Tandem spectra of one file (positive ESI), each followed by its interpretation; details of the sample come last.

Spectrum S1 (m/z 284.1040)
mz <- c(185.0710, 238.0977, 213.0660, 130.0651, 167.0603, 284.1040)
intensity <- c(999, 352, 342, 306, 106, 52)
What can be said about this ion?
Likely formula C15H13N3O3 ([M+H]+, ion C15H14N3O3+). Estimated probability 0.97. Eluted at 7.6 min.
Chance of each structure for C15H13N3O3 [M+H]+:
0.29 2-(9H-pyrido[3,4-b]indole-3-carbonylamino)propanoic acid, CC(NC(=O)c1cc2c(cn1)[nH]c1ccccc12)C(=O)O
0.15 CC(NC(=O)c1nccc2c1[nH]c1ccccc12)C(=O)O (in silico)
0.56 other
Fragment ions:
130.0651: C9H8N+
167.0603: C11H7N2+
185.0710: C11H9N2O+
213.0660: C12H9N2O2+
238.0977: C14H12N3O+
284.1040: precursor

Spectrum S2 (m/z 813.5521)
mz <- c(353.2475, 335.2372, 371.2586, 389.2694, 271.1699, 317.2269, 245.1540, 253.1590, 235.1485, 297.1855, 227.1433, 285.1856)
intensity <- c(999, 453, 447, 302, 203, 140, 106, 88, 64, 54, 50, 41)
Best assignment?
Ion formula C48H77O10+; adduct and structure open. Likely class: Steroids and steroid derivatives. Estimated probability 1.00. Eluted at 7.7 min.
Fragment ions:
227.1433: C16H19O+
235.1485: C18H19+
245.1540: C16H21O2+
253.1590: C18H21O+
271.1699: C18H23O2+
285.1856: C19H25O2+
297.1855: C20H25O2+
317.2269: C24H29+
335.2372: C24H31O+
353.2475: C24H33O2+
371.2586: C24H35O3+
389.2694: C24H37O4+

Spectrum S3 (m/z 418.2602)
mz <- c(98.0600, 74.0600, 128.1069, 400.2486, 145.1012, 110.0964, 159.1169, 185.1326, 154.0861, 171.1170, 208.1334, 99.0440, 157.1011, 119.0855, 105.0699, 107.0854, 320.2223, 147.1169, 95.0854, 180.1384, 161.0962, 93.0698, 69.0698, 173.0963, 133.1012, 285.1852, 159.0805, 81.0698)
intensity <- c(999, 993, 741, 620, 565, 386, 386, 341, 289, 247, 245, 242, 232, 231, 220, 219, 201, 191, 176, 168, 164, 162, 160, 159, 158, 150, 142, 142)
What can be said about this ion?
Likely formula C24H35NO5 ([M+H]+, ion C24H36NO5+). Estimated probability 0.84. Eluted at 7.9 min.
Chance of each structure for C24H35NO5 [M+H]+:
0.09 CC(C=CC1CC(C)=CC(=O)O1)=CCC1OC(C)C(NC(=O)C=CC(C)O)CC1C (in silico)
0.09 CC(=O)C=CC(=O)NC1CC(C)C(CC=C(C)C=CC2CC3(CCO2)CO3)OC1C
0.82 other
Fragment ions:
69.0698: C5H9+
74.0600: C3H8NO+
81.0698: C6H9+
93.0698: C7H9+
95.0854: C7H11+
98.0600: C5H8NO+
99.0440: C5H7O2+
105.0699: C8H9+
107.0854: C8H11+
110.0964: C7H12N+
119.0855: C9H11+
128.1069: C7H14NO+
133.1012: C10H13+
145.1012: C11H13+
147.1169: C11H15+
154.0861: C8H12NO2+
157.1011: C12H13+
159.0805: C11H11O+
159.1169: C12H15+
161.0962: C11H13O+
171.1170: C13H15+
173.0963: C12H13O+
180.1384: C11H18NO+
185.1326: C14H17+
208.1334: C12H18NO2+
285.1852: C19H25O2+
320.2223: C19H30NO3+
400.2486: C24H34NO4+

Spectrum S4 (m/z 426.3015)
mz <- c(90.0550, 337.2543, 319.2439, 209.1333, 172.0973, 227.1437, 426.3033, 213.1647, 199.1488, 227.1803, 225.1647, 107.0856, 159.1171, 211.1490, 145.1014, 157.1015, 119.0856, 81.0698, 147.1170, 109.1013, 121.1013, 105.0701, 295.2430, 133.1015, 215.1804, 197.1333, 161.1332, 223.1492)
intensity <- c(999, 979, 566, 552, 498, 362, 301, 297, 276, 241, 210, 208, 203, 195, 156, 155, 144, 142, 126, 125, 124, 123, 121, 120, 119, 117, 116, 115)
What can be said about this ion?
Likely formula C27H43NO5 ([M+H-2H2O]+, ion C27H40NO3+). Likely class: Steroids and steroid derivatives. Estimated probability 0.94. Eluted at 7.8 min.
Fragment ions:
81.0698: C6H9+
90.0550: C3H8NO2+
105.0701: C8H9+
107.0856: C8H11+
109.1013: C8H13+
119.0856: C9H11+
121.1013: C9H13+
133.1015: C10H13+
145.1014: C11H13+
147.1170: C11H15+
157.1015: C12H13+
159.1171: C12H15+
161.1332: C12H17+
172.0973: C8H14NO3+
197.1333: C15H17+
199.1488: C15H19+
209.1333: C16H17+
211.1490: C16H19+
213.1647: C16H21+
215.1804: C16H23+
223.1492: C17H19+
225.1647: C17H21+
227.1437: C16H19O+
227.1803: C17H23+
295.2430: C22H31+
426.3033: precursor

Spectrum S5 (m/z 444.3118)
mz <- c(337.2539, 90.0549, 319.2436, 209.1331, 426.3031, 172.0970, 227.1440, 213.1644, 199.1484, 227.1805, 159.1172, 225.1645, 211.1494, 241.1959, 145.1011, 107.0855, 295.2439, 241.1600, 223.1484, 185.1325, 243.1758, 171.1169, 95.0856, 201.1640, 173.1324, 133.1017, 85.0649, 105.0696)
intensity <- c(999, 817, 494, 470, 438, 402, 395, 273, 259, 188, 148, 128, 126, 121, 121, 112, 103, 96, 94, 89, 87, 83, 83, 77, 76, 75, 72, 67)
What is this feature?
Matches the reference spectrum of Ala-CA. Formula C27H45NO6, ion [M+H-2H2O]+, structure C1(O)CC2C(C(O)CC3CC(O)CCC32C)C2CCC(C(C)CCC(=O)NC(C)C(=O)O)C12C. Eluted at 7.8 min.
Fragment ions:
90.0549: C3H8NO2+
95.0856: C7H11+
105.0696: C8H9+
107.0855: C8H11+
133.1017: C10H13+
145.1011: C11H13+
159.1172: C12H15+
171.1169: C13H15+
172.0970: C8H14NO3+ (*C(C)CCC(=O)NC(C)C(=O)O)
185.1325: C14H17+
199.1484: C15H19+
201.1640: C15H21+
209.1331: C16H17+
213.1644: C16H21+
223.1484: C17H19+
225.1645: C17H21+
227.1440: C16H19O+
227.1805: C17H23+
241.1959: C18H25+
337.2539: C24H33O+

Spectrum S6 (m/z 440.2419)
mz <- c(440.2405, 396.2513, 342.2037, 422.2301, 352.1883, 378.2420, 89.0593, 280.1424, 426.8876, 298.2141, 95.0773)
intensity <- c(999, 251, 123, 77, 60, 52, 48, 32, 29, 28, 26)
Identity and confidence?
Likely formula C24H35NO5 ([M+Na]+, ion C24H35NNaO5+). Estimated probability 0.98. Eluted at 7.9 min.
Fragment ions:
280.1424: C17H21NaO2+•
298.2141: C18H29NNaO+
342.2037: C19H29NNaO3+
352.1883: C20H27NNaO3+
378.2420: C23H33NNaO2+
396.2513: C23H35NNaO3+
422.2301: C24H33NNaO4+
440.2405: precursor

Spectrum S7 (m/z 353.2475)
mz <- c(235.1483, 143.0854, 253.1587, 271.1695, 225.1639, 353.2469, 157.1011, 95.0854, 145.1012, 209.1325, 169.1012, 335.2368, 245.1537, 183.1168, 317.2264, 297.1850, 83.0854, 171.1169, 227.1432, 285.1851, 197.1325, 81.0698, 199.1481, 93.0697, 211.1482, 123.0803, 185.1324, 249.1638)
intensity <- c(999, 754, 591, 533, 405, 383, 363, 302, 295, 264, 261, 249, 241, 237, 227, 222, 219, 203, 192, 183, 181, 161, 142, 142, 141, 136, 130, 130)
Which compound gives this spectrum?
Ion formula C24H33O2+; adduct and structure open. Likely class: Steroids and steroid derivatives. Estimated probability 0.99. Eluted at 7.7 min.
Fragment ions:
81.0698: C6H9+
83.0854: C6H11+
93.0697: C7H9+
95.0854: C7H11+
123.0803: C8H11O+
143.0854: C11H11+
145.1012: C11H13+
157.1011: C12H13+
169.1012: C13H13+
171.1169: C13H15+
183.1168: C14H15+
185.1324: C14H17+
197.1325: C15H17+
199.1481: C15H19+
209.1325: C16H17+
211.1482: C16H19+
225.1639: C17H21+
227.1432: C16H19O+
235.1483: C18H19+
245.1537: C16H21O2+
249.1638: C19H21+
253.1587: C18H21O+
271.1695: C18H23O2+
285.1851: C19H25O2+
297.1850: C20H25O2+
317.2264: C24H29+
335.2368: C24H31O+
353.2469: precursor

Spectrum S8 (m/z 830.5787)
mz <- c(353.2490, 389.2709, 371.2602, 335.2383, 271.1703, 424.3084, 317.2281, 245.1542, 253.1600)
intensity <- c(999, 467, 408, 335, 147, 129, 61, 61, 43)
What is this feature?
Ion formula C48H80NO10+; adduct and structure open. Another ion of the same compound would help confirm this. Estimated probability 0.90. Eluted at 7.7 min.
Fragment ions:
245.1542: C16H21O2+
271.1703: C18H23O2+
335.2383: C24H31O+
353.2490: C24H33O2+
371.2602: C27H33N+•
389.2709: C27H35NO+•

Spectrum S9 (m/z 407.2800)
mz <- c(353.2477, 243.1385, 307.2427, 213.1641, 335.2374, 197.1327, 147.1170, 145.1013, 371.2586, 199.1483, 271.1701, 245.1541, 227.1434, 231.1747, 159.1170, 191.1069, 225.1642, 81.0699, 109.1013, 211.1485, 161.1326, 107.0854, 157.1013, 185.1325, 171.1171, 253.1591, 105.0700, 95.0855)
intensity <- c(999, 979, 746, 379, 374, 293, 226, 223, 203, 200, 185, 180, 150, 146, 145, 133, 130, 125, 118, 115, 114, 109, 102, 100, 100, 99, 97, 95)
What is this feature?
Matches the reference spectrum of 3-alpha-7-beta-12-keto. Formula C24H38O5, ion [M+H]+, structure CC(CCC(=O)O)C1CCC2C3C(O)CC4CC(O)CCC4(C)C3CC(=O)C12C. Belongs to Lipids and lipid-like molecules > Steroids and steroid derivatives. Eluted at 7.7 min.
Fragment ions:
81.0699: C6H9+
95.0855: C7H11+
105.0700: C8H9+
107.0854: C8H11+
109.1013: C8H13+
145.1013: C11H13+
147.1170: C11H15+
157.1013: C12H13+
159.1170: C12H15+
161.1326: C12H17+
171.1171: C13H15+
185.1325: C14H17+
191.1069: C12H15O2+
197.1327: C15H17+
199.1483: C15H19+
211.1485: C16H19+
213.1641: C16H21+
231.1747: C16H23O+
245.1541: C16H21O2+
307.2427: C23H31+
335.2374: C24H31O+
353.2477: C24H33O2+
371.2586: C24H35O3+

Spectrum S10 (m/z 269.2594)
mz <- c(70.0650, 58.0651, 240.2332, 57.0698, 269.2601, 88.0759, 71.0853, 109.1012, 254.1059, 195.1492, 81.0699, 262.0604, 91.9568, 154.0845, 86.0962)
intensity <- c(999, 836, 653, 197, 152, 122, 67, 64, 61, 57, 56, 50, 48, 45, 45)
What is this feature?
Ion formula C16H33N2O+; adduct and structure open. Estimated probability 1.00. Eluted at 7.9 min.
Fragment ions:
57.0698: C4H9+
58.0651: C3H8N+
70.0650: C4H8N+
71.0853: C5H11+
81.0699: C6H9+
86.0962: C5H12N+
88.0759: C4H10NO+
109.1012: C8H13+
240.2332: C15H30NO+
269.2601: precursor

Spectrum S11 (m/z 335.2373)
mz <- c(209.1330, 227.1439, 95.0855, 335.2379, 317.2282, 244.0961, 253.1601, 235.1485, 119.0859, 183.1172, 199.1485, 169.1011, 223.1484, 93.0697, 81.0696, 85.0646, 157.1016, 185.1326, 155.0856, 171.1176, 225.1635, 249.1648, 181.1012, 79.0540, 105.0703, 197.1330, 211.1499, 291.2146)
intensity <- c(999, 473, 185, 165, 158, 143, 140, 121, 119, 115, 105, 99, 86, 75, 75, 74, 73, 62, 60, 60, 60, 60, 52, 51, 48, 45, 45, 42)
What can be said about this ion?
Tentative composition C24H31O+. Possibly formed in the source. Estimated probability 0.85. Eluted at 7.7 min.
Fragment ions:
79.0540: C6H7+
81.0696: C6H9+
85.0646: C5H9O+
93.0697: C7H9+
95.0855: C7H11+
105.0703: C8H9+
119.0859: C9H11+
155.0856: C12H11+
157.1016: C12H13+
169.1011: C13H13+
171.1176: C13H15+
181.1012: C14H13+
183.1172: C14H15+
185.1326: C14H17+
197.1330: C15H17+
199.1485: C15H19+
209.1330: C16H17+
223.1484: C17H19+
225.1635: C17H21+
227.1439: C16H19O+
235.1485: C18H19+
249.1648: C19H21+
335.2379: precursor

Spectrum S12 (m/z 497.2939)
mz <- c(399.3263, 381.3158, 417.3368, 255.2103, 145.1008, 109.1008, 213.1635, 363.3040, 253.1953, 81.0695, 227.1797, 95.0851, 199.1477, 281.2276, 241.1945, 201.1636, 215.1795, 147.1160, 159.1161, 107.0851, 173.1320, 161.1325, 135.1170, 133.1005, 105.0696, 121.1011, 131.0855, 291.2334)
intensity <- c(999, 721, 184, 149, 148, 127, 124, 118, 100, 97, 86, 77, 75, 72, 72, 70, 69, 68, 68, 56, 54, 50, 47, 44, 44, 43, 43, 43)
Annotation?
5b-Cyprinol sulfate, CC(CCCC(CO)COS(=O)(=O)O)C1CCC2C3C(O)CC4CC(O)CCC4(C)C3CC(O)C12C or a close isomer (C27H48O8S, [M+H-2H2O]+). Likely class: Steroids and steroid derivatives. Estimated probability 0.96. Eluted at 8.1 min.
Chance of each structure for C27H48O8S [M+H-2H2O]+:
0.07 CC(CCCC(C)(O)COS(=O)(=O)O)C1CCC2C3C(O)CC4CC(O)CCC4(C)C3CC(O)C12C
0.07 5b-Cyprinol sulfate, CC(CCCC(CO)COS(=O)(=O)O)C1CCC2C3C(O)CC4CC(O)CCC4(C)C3CC(O)C12C
0.86 other
Fragment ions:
81.0695: C6H9+
95.0851: C7H11+
105.0696: C8H9+
107.0851: C8H11+
109.1008: C8H13+
121.1011: C9H13+
131.0855: C10H11+
133.1005: C10H13+
135.1170: C10H15+
145.1008: C11H13+
147.1160: C11H15+
159.1161: C12H15+
161.1325: C12H17+
173.1320: C13H17+
199.1477: C15H19+
201.1636: C15H21+
213.1635: C16H21+
215.1795: C16H23+
227.1797: C17H23+
241.1945: C18H25+
253.1953: C19H25+
255.2103: C19H27+
399.3263: C27H43O2+
417.3368: C27H45O3+

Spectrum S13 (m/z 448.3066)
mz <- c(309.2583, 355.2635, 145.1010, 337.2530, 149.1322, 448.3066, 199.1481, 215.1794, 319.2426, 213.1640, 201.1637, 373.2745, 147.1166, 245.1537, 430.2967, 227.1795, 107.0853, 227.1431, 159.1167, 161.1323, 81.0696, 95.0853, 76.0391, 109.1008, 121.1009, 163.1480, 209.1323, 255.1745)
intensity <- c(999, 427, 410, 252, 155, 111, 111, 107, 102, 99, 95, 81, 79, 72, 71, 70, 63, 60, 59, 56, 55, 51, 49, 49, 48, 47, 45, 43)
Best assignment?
Ion formula C26H42NO5+; adduct and structure open. Likely class: Steroids and steroid derivatives. Estimated probability 1.00. Eluted at 8.1 min.
Fragment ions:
76.0391: C2H6NO2+
81.0696: C6H9+
95.0853: C7H11+
107.0853: C8H11+
109.1008: C8H13+
121.1009: C9H13+
145.1010: C11H13+
147.1166: C11H15+
149.1322: C11H17+
159.1167: C12H15+
161.1323: C12H17+
163.1480: C12H19+
199.1481: C15H19+
201.1637: C15H21+
209.1323: C16H17+
213.1640: C16H21+
215.1794: C16H23+
227.1431: C16H19O+
227.1795: C17H23+
245.1537: C16H21O2+
255.1745: C18H23O+
309.2583: C23H33+
319.2426: C24H31+
337.2530: C24H33O+
355.2635: C24H35O2+
373.2745: C24H37O3+
430.2967: C26H40NO4+
448.3066: precursor

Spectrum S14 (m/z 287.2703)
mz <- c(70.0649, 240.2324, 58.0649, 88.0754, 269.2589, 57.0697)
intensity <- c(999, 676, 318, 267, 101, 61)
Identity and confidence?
Likely formula C16H34N2O2 ([M+H]+, ion C16H35N2O2+). Estimated probability 0.99. Eluted at 7.9 min.
Fragment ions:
57.0697: C4H9+
58.0649: C3H8N+
70.0649: C4H8N+
88.0754: C4H10NO+
240.2324: C15H30NO+
269.2589: C16H33N2O+

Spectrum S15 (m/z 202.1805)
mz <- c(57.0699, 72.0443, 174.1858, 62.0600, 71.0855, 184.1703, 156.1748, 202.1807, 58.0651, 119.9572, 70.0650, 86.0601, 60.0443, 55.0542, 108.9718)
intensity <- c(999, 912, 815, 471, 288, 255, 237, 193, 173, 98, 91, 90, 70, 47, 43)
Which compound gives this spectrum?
Likely formula C11H23NO2 ([M+H]+, ion C11H24NO2+). Likely class: Carboxylic acids and derivatives. Estimated probability 0.96. Eluted at 7.9 min.
Chance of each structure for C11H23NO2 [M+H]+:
0.19 CCCCCCCCN(C=O)CCO (in silico)
0.81 other
Fragment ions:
55.0542: C4H7+
57.0699: C4H9+
58.0651: C3H8N+
60.0443: C2H6NO+
62.0600: C2H8NO+
70.0650: C4H8N+
71.0855: C5H11+
72.0443: C3H6NO+
86.0601: C4H8NO+
156.1748: C10H22N+
174.1858: C10H24NO+
184.1703: C11H22NO+
202.1807: precursor

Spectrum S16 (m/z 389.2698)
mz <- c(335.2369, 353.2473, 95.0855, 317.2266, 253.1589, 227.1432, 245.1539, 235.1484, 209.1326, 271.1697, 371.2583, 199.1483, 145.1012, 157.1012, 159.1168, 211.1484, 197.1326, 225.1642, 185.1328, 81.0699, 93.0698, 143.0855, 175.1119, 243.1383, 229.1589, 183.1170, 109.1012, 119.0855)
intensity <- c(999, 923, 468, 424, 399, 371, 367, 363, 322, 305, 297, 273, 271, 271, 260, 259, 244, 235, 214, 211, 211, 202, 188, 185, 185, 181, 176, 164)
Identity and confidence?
Ion formula C24H37O4+; adduct and structure open. Likely class: Steroids and steroid derivatives. Estimated probability 1.00. Eluted at 7.7 min.
Fragment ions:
81.0699: C6H9+
93.0698: C7H9+
95.0855: C7H11+
109.1012: C8H13+
119.0855: C9H11+
143.0855: C11H11+
145.1012: C11H13+
157.1012: C12H13+
159.1168: C12H15+
175.1119: C12H15O+
183.1170: C14H15+
185.1328: C14H17+
197.1326: C15H17+
199.1483: C15H19+
209.1326: C16H17+
211.1484: C16H19+
225.1642: C17H21+
227.1432: C16H19O+
229.1589: C16H21O+
243.1383: C16H19O2+
245.1539: C16H21O2+
271.1697: C18H23O2+
317.2266: C24H29+
335.2369: C24H31O+
353.2473: C24H33O2+
371.2583: C24H35O3+

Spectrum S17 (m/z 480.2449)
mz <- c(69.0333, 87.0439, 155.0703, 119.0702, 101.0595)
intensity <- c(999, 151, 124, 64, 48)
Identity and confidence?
Likely formula C21H34O11 ([M+NH4]+, ion C21H38NO11+). Likely class: Carboxylic acids and derivatives. Estimated probability 0.99. Eluted at 8.1 min.
Chance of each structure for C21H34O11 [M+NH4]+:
0.20 COC(=O)CC(C)OC(=O)CC(C)OC(=O)CC(C)OC(=O)CC(C)OC(=O)CC(C)O (in silico)
0.80 other
Fragment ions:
69.0333: C4H5O+
87.0439: C4H7O2+
101.0595: C5H9O2+
119.0702: C5H11O3+
155.0703: C8H11O3+

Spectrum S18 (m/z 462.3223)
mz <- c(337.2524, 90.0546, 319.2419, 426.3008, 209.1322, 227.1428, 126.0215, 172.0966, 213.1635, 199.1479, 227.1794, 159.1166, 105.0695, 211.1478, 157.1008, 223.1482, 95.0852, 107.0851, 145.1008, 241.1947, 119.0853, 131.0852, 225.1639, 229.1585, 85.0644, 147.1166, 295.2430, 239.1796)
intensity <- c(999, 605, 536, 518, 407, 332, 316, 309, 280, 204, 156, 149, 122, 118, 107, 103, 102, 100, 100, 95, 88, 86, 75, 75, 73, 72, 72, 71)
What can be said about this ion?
Level 2: Ala-CA | C27H45NO6 | [M+H-H2O]+ | CC(NC(=O)CCC(C)C1CCC2C3C(O)CC4CC(O)CCC4(C)C3CC(O)C12C)C(=O)O. Eluted at 7.8 min.
Fragment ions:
85.0644: C5H9O+
90.0546: C3H8NO2+
105.0695: C8H9+
107.0851: C8H11+
119.0853: C9H11+
131.0852: C10H11+
145.1008: C11H13+
147.1166: C11H15+
157.1008: C12H13+
159.1166: C12H15+
172.0966: C8H14NO3+ (*C(C)CCC(=O)NC(C)C(=O)O)
199.1479: C15H19+
209.1322: C16H17+
211.1478: C16H19+
213.1635: C16H21+
223.1482: C17H19+
225.1639: C17H21+
227.1428: C16H19O+
227.1794: C17H23+
229.1585: C16H21O+
239.1796: C18H23+
241.1947: C18H25+
295.2430: C22H31+
319.2419: C24H31+
337.2524: C24H33O+
426.3008: C27H40NO3+

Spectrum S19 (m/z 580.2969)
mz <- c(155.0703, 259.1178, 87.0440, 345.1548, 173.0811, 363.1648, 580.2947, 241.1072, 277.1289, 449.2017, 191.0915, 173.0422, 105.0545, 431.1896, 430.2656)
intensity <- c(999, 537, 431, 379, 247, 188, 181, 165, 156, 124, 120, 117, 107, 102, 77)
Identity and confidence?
Likely formula C26H42O13 ([M+NH4]+, ion C26H46NO13+). Likely class: Carboxylic acids and derivatives. Estimated probability 0.96. Eluted at 7.7 min.
Chance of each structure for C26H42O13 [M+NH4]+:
0.13 CCOC(=O)CC(C)OC(=O)CC(C)OC(=O)CC(C)OC(=O)CC(C)OC(=O)CC(C)OC(=O)CC(C)O (in silico)
0.87 other
Fragment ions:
87.0440: C4H7O2+
105.0545: C4H9O3+
155.0703: C8H11O3+
173.0811: C8H13O4+
191.0915: C8H15O5+
241.1072: C12H17O5+
259.1178: C12H19O6+
277.1289: C12H21O7+
345.1548: C16H25O8+
363.1648: C16H27O9+
430.2656: C18H40NO10+
431.1896: C20H31O10+
449.2017: C20H33O11+
580.2947: precursor

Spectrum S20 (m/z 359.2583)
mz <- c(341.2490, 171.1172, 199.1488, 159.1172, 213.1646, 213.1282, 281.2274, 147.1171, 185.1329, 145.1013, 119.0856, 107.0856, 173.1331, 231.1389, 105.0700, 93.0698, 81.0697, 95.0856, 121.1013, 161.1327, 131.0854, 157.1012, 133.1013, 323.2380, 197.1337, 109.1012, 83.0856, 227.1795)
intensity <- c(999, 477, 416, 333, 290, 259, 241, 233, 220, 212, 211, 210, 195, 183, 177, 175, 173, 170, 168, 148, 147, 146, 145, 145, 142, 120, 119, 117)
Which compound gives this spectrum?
Ion formula C23H35O3+; adduct and structure open. Likely class: Steroids and steroid derivatives. Estimated probability 1.00. Eluted at 7.6 min.
Fragment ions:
81.0697: C6H9+
83.0856: C6H11+
93.0698: C7H9+
95.0856: C7H11+
105.0700: C8H9+
107.0856: C8H11+
109.1012: C8H13+
119.0856: C9H11+
121.1013: C9H13+
131.0854: C10H11+
133.1013: C10H13+
145.1013: C11H13+
147.1171: C11H15+
157.1012: C12H13+
159.1172: C12H15+
161.1327: C12H17+
171.1172: C13H15+
173.1331: C13H17+
185.1329: C14H17+
199.1488: C15H19+
213.1282: C15H17O+
213.1646: C16H21+
227.1795: C17H23+
231.1389: C15H19O2+
281.2274: C21H29+
323.2380: C23H31O+
341.2490: C23H33O2+

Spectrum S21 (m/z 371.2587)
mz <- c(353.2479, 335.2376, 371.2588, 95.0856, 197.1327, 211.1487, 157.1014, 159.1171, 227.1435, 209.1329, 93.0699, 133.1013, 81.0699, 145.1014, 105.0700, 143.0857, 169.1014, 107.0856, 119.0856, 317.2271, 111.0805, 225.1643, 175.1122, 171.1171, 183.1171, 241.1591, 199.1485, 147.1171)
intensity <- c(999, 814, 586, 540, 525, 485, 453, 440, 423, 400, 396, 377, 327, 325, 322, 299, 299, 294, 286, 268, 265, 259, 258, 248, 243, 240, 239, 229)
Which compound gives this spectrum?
Ion formula C24H35O3+; adduct and structure open. Likely class: Steroids and steroid derivatives. Estimated probability 1.00. Eluted at 7.7 min.
Fragment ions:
81.0699: C6H9+
93.0699: C7H9+
95.0856: C7H11+
105.0700: C8H9+
107.0856: C8H11+
111.0805: C7H11O+
119.0856: C9H11+
133.1013: C10H13+
143.0857: C11H11+
145.1014: C11H13+
147.1171: C11H15+
157.1014: C12H13+
159.1171: C12H15+
169.1014: C13H13+
171.1171: C13H15+
175.1122: C12H15O+
183.1171: C14H15+
197.1327: C15H17+
199.1485: C15H19+
209.1329: C16H17+
211.1487: C16H19+
225.1643: C17H21+
227.1435: C16H19O+
241.1591: C17H21O+
317.2271: C24H29+
335.2376: C24H31O+
353.2479: C24H33O2+
371.2588: precursor

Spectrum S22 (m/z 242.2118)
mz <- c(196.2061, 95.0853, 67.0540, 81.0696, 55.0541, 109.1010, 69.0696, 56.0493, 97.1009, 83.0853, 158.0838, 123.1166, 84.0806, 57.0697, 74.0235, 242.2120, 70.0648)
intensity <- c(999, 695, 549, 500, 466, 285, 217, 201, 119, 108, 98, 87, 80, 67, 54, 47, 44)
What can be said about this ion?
Likely formula C14H27NO2 ([M+H]+, ion C14H28NO2+). Estimated probability 0.84. Eluted at 7.7 min.
Fragment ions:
55.0541: C4H7+
56.0493: C3H6N+
57.0697: C4H9+
67.0540: C5H7+
69.0696: C5H9+
70.0648: C4H8N+
74.0235: C2H4NO2+
81.0696: C6H9+
83.0853: C6H11+
84.0806: C5H10N+
95.0853: C7H11+
97.1009: C7H13+
109.1010: C8H13+
123.1166: C9H15+
196.2061: C13H26N+
242.2120: precursor

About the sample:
Sample origin: Burkholderia
Mass spectrometer: Orbitrap ID-X
Preparation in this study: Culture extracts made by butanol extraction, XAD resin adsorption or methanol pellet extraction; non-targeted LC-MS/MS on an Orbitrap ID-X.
Extract: methanol pellet extraction
Method: Orbitrap ID-X LC-MS/MS
Medium: 2S4G
Dataset: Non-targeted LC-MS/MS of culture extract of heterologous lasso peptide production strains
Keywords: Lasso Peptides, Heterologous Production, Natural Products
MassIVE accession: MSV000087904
